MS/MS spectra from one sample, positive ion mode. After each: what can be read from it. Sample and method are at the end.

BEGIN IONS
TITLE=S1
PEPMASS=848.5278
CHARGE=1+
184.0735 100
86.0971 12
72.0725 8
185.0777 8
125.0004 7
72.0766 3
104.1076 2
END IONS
No annotation. Eluted at 876 s.

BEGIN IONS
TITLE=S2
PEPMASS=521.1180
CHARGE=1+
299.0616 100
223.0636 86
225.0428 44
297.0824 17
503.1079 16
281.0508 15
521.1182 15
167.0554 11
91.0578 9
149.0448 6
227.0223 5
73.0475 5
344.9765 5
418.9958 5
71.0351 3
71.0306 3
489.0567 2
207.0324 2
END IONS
Unassigned. Eluted at 876 s.

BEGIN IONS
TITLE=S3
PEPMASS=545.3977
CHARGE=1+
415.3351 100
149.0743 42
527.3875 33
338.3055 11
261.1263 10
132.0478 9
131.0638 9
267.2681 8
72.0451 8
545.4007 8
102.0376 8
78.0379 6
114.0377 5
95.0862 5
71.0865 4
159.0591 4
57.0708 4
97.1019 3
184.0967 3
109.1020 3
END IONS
C29H57N2O5S+; most likely C29H56N2O5S as [M+H]+. No structure assigned. Likely class: Fatty Acyls. Confidence 0.95. Eluted at 877 s.
Peaks: 71.0865 = C5H11+ | 72.0451 = C3H6NO+ | 78.0379 = C2H8NS+ | 95.0862 = C7H11+ | 102.0376 = C4H8NS+ | 114.0377 = C5H8NS+ | 131.0638 = C5H11N2S+ | 132.0478 = C5H10NOS+ | 149.0743 = C5H13N2OS+ | 338.3055 = C21H40NO2+ | 415.3351 = C26H43N2O2+ | 545.4007 = C29H57N2O5S+ (precursor)
Ranked candidates for C29H56N2O5S [M+H]+: CCCCCCCCCCCCCCCCCC(=O)SCCNC(=O)CCNC(=O)C(O)C(C)(C)CO (in silico), p=21% | something else, p=79%

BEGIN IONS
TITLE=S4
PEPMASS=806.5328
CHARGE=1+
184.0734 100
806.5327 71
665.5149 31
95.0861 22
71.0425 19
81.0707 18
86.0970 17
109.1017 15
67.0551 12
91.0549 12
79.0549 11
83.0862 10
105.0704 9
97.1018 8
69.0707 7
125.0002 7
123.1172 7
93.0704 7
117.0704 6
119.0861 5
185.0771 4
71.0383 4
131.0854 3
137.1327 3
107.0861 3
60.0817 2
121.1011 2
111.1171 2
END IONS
The ion is C45H77NO9P+. Likely class: Glycerophospholipids. Confidence 0.98. Eluted at 878 s.
Peaks: 67.0551 = C5H7+ | 69.0707 = C5H9+ | 79.0549 = C6H7+ | 81.0707 = C6H9+ | 83.0862 = C6H11+ | 86.0970 = C5H12N+ | 91.0549 = C7H7+ | 93.0704 = C7H9+ | 95.0861 = C7H11+ | 97.1018 = C7H13+ | 105.0704 = C8H9+ | 109.1017 = C8H13+ | 117.0704 = C9H9+ | 119.0861 = C9H11+ | 123.1172 = C9H15+ | 125.0002 = C2H6O4P+ | 806.5327 = C45H77NO9P+ (precursor)

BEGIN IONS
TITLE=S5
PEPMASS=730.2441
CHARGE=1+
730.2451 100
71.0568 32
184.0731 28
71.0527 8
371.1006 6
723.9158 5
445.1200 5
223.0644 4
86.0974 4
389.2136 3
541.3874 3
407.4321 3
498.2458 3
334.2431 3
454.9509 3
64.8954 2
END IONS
Not annotated. Eluted at 880 s.

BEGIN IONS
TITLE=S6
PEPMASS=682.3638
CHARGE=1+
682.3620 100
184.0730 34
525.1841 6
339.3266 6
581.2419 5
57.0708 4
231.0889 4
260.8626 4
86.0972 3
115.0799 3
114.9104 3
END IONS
Unknown. Eluted at 887 s.

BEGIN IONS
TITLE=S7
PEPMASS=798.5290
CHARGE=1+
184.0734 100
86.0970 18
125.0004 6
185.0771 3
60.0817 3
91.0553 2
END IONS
No annotation. Eluted at 888 s.

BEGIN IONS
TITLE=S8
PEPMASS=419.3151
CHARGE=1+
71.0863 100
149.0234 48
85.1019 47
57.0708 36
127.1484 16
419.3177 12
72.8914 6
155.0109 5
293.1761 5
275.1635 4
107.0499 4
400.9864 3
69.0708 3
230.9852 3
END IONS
Bis(3,5,5-trimethylhexyl) phthalate, C26H42O4, [M+H]+, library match (level 2). SMILES CC(CCOC(=O)c1ccccc1C(=O)OCCC(C)CC(C)(C)C)CC(C)(C)C Alternative with the same formula: Diisononyl phthalate (CC(C)CCCCCCOC(=O)c1ccccc1C(=O)OCCCCCCC(C)C). Eluted at 892 s.
Peaks: 57.0708 = C4H9+ | 71.0863 = C5H11+ | 85.1019 = C6H13+ | 127.1484 = C9H19+ | 149.0234 = C8H5O3+ | 293.1761 = C17H25O4+ | 419.3177 = C26H43O4+ (precursor)

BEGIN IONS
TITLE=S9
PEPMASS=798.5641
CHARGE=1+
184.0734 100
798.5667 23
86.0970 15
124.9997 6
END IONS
Lipid PC 36:4;O (C44H80NO9P, [M+H]+); chains and positions are not fixed. Confidence 0.97. Eluted at 892 s.
Peaks: 86.0970 = C5H12N+ | 124.9997 = C2H6O4P+ | 798.5667 = C44H81NO9P+ (precursor)

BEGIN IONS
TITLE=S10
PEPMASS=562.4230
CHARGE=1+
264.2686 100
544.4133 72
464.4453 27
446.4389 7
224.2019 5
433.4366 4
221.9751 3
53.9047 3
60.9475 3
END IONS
C30H60NO6P, [M+H]+: CerP 18:1;O2/12:0 or an isomer (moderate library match). Double-bond positions are not determined. Eluted at 893 s.
Peaks: 224.2019 = C14H26NO+ | 264.2686 = C18H34N+

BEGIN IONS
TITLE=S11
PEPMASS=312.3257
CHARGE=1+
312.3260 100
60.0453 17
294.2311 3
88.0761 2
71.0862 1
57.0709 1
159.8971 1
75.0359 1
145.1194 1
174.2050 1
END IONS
C20H42NO+; most likely C20H41NO as [M+H]+. No structure assigned. Confidence 0.92. Eluted at 896 s.
Peaks: 57.0709 = C4H9+ | 60.0453 = C2H6NO+ | 71.0862 = C5H11+ | 88.0761 = C4H10NO+ | 312.3260 = C20H42NO+ (precursor)
Ranked candidates for C20H41NO [M+H]+: N-octadecylacetamide, CCCCCCCCCCCCCCCCCCNC(C)=O, p=19% | N-octadecan-2-ylacetamide, CCCCCCCCCCCCCCCCC(C)NC(C)=O, p=4% | something else, p=77%

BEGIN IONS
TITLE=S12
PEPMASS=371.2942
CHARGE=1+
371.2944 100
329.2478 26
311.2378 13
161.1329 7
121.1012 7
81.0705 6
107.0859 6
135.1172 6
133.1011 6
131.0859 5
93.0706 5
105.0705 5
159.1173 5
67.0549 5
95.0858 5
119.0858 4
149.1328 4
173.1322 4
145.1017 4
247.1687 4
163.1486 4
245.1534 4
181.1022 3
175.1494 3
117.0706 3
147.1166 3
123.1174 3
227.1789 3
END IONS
The ion is C25H39O2+. Confidence 0.99. Eluted at 896 s.
Peaks: 67.0549 = C5H7+ | 81.0705 = C6H9+ | 93.0706 = C7H9+ | 95.0858 = C7H11+ | 105.0705 = C8H9+ | 107.0859 = C8H11+ | 117.0706 = C9H9+ | 119.0858 = C9H11+ | 121.1012 = C9H13+ | 123.1174 = C9H15+ | 131.0859 = C10H11+ | 133.1011 = C10H13+ | 135.1172 = C10H15+ | 145.1017 = C11H13+ | 147.1166 = C11H15+ | 149.1328 = C11H17+ | 159.1173 = C12H15+ | 161.1329 = C12H17+ | 163.1486 = C12H19+ | 173.1322 = C13H17+ | 175.1494 = C13H19+ | 181.1022 = C14H13+ | 311.2378 = C22H31O+ loss of C3H8O | 329.2478 = C22H33O2+ loss of C3H6 | 371.2944 = C25H39O2+ (precursor)

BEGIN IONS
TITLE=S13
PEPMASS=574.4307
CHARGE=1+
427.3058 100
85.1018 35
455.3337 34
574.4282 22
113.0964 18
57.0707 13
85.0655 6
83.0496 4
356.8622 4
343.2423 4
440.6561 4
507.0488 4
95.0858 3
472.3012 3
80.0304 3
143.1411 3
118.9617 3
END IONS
C31H60NO8+; most likely C31H56O8 as [M+NH4]+. No structure assigned. Confidence 0.96. Eluted at 899 s.
Peaks: 57.0707 = C4H9+ | 83.0496 = C5H7O+ | 85.0655 = C5H9O+ | 85.1018 = C6H13+ | 113.0964 = C7H13O+ | 427.3058 = C24H43O6+ | 574.4282 = C31H60NO8+ (precursor)
Ranked candidates for C31H56O8 [M+NH4]+: CCCCCCC(=O)OCC(COC(=O)CCCC)(COC(=O)CCCCCC)COC(=O)CCCCCC (in silico), p=21% | something else, p=79%

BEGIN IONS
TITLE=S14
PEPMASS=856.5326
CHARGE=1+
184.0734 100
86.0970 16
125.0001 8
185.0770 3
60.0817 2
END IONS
Unassigned. Eluted at 899 s.

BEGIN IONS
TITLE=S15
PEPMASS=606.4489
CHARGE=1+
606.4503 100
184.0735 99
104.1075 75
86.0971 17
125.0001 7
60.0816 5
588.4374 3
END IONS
Fragments are those of a lysophosphatidylcholine. Mass fits LPC 24:1, C32H64NO7P, as [M+H]+. Eluted at 900 s.
Peaks: 60.0816 = C3H10N+ | 86.0971 = C5H12N+ | 104.1075 = C5H14NO+ | 125.0001 = C2H6O4P+ | 606.4503 = C32H65NO7P+ (precursor)

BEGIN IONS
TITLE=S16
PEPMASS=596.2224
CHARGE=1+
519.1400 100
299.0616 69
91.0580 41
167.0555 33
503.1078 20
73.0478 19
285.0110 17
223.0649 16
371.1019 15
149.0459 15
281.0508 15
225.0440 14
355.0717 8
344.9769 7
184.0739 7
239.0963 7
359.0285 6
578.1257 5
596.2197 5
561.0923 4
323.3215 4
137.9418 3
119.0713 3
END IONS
Unknown. Eluted at 905 s.

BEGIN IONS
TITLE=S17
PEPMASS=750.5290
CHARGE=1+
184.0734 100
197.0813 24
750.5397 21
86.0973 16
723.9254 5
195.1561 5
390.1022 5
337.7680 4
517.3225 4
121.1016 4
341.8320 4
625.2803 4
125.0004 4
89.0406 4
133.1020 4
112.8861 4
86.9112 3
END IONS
The ion is C39H77NO10P+. Confidence 0.98. Eluted at 907 s.
Peaks: 86.0973 = C5H12N+ | 121.1016 = C9H13+ | 125.0004 = C2H6O4P+ | 197.0813 = C10H13O4+ | 750.5397 = C39H77NO10P+ (precursor)

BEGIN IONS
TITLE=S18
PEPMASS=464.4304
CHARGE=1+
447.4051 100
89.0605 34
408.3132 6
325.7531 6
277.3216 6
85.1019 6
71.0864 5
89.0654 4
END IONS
C26H58NO5+; most likely C26H54O5 as [M+NH4]+. No structure assigned. Confidence 0.99. Eluted at 908 s.
Peaks: 71.0864 = C5H11+ | 85.1019 = C6H13+ | 447.4051 = C26H55O5+ loss of NH3
Ranked candidates for C26H54O5 [M+NH4]+: 2-[2-[2-(2-octadecoxyethoxy)ethoxy]ethoxy]ethanol, CCCCCCCCCCCCCCCCCCOCCOCCOCCOCCO, p=48% | 2-[2-(2-methoxy-3-octadecoxypropoxy)ethoxy]ethanol, CCCCCCCCCCCCCCCCCCOCC(COCCOCCO)OC, p=4% | something else, p=48%

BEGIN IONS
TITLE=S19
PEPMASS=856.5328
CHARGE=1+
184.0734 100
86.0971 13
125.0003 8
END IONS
Unassigned. Eluted at 910 s.

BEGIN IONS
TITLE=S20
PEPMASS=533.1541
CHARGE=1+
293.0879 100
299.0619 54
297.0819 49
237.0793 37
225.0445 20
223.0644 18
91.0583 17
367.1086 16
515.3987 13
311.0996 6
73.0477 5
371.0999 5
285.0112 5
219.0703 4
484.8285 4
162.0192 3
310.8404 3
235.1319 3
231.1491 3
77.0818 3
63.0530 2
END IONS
No confident match or formula. Eluted at 914 s.

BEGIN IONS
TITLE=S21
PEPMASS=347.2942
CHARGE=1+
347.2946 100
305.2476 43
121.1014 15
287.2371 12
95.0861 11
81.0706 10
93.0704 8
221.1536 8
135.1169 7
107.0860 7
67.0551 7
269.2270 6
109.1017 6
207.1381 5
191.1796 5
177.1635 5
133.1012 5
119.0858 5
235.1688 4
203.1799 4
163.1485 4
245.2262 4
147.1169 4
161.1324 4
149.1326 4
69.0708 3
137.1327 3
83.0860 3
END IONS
The ion is C23H39O2+. Likely class: Fatty Acyls. Confidence 0.98. Eluted at 915 s.
Peaks: 67.0551 = C5H7+ | 69.0708 = C5H9+ | 81.0706 = C6H9+ | 83.0860 = C6H11+ | 93.0704 = C7H9+ | 95.0861 = C7H11+ | 107.0860 = C8H11+ | 109.1017 = C8H13+ | 119.0858 = C9H11+ | 121.1014 = C9H13+ | 133.1012 = C10H13+ | 135.1169 = C10H15+ | 137.1327 = C10H17+ | 147.1169 = C11H15+ | 149.1326 = C11H17+ | 161.1324 = C12H17+ | 163.1485 = C12H19+ | 177.1635 = C13H21+ | 191.1796 = C14H23+ | 203.1799 = C15H23+ | 207.1381 = C13H19O2+ | 221.1536 = C14H21O2+ | 269.2270 = C20H29+ loss of C3H10O2 | 287.2371 = C20H31O+ loss of C3H8O | 305.2476 = C20H33O2+ loss of C3H6 | 347.2946 = C23H39O2+ (precursor)

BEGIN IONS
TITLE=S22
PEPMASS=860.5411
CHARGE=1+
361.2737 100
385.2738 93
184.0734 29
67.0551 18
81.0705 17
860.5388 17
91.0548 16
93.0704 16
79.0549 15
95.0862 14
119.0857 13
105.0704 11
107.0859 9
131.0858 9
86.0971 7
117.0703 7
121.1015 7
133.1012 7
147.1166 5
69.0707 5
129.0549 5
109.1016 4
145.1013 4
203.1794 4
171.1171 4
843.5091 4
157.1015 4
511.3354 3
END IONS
C48H79NO10P+; most likely C48H78NO10P as [M+H]+. No structure assigned. Likely class: Glycerophospholipids. Confidence 0.92. Eluted at 916 s.
Peaks: 67.0551 = C5H7+ | 69.0707 = C5H9+ | 79.0549 = C6H7+ | 81.0705 = C6H9+ | 86.0971 = C5H12N+ | 91.0548 = C7H7+ | 93.0704 = C7H9+ | 95.0862 = C7H11+ | 105.0704 = C8H9+ | 107.0859 = C8H11+ | 109.1016 = C8H13+ | 117.0703 = C9H9+ | 119.0857 = C9H11+ | 121.1015 = C9H13+ | 129.0549 = C6H9O3+ | 131.0858 = C10H11+ | 133.1012 = C10H13+ | 145.1013 = C11H13+ | 147.1166 = C11H15+ | 203.1794 = C15H23+ | 361.2737 = C23H37O3+ | 860.5388 = C48H79NO10P+ (precursor)

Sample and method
Species: Mus musculus
Instrument: Q Exactive
Material: whole brain
Method: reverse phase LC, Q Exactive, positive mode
Genotype: wild type
Extract: chloroform lipid extract, 3x diluted
Title: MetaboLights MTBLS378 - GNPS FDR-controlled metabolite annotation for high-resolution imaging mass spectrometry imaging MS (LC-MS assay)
Tags: GNPS Metabolomics MetaboLights
